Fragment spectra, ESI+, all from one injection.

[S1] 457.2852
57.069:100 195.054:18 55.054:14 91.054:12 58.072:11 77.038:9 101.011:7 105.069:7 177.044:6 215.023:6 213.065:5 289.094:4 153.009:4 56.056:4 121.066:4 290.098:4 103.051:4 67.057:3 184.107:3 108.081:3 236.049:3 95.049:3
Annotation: Likely formula C28H41O3P ([M+H]+, ion C28H42O3P+). Class: Benzene and substituted derivatives. Estimated probability 0.90. Retention 3.0 min.
Fragment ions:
  213.065 C10H14O3P+
  105.069 C8H9+
  91.054 C7H7+
  77.038 C6H5+
  57.069 C4H9+
  55.054 C4H7+

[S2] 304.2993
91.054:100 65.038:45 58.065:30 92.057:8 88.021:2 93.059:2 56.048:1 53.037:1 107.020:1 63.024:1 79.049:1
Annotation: Composition C21H38N+; not identified further. Class: Benzene and substituted derivatives. Estimated probability 1.00. Retention 2.5 min.
Fragment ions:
  91.054 C7H7+
  65.038 C5H5+
  58.065 C3H8N+

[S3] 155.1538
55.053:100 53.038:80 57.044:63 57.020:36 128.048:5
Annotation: Likely formula C9H18N2 ([M+H]+, ion C9H19N2+). Estimated probability 0.94. Retention 1.0 min.
Fragment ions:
  57.044 C2H5N2+
  55.053 C4H7+
  53.038 C4H5+

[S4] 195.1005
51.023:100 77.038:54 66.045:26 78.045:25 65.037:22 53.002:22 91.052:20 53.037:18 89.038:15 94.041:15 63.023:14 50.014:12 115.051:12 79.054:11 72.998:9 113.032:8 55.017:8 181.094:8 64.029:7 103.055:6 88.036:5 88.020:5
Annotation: Likely formula C11H14O3 ([M+H]+, ion C11H15O3+). Estimated probability 0.92. Retention 1.3 min.
Fragment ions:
  103.055 C8H7+
  89.038 C7H5+
  79.054 C6H7+
  77.038 C6H5+
  63.023 C5H3+
  55.017 C3H3O+
  53.037 C4H5+
  53.002 C3HO+
  51.023 C4H3+
Possible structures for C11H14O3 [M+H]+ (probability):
  2,6-Dimethoxy-4-(1-propenyl)phenol, CC=Cc1cc(OC)c(O)c(OC)c1 0.12
  Zingerone, COc1cc(CCC(C)=O)ccc1O 0.04
  none of these 0.84

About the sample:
Organism: Antarctic bacteria
MS platform: Agilent QTOF
Medium: CGA
Treatment: lipopolysaccharide (LPS)
Study: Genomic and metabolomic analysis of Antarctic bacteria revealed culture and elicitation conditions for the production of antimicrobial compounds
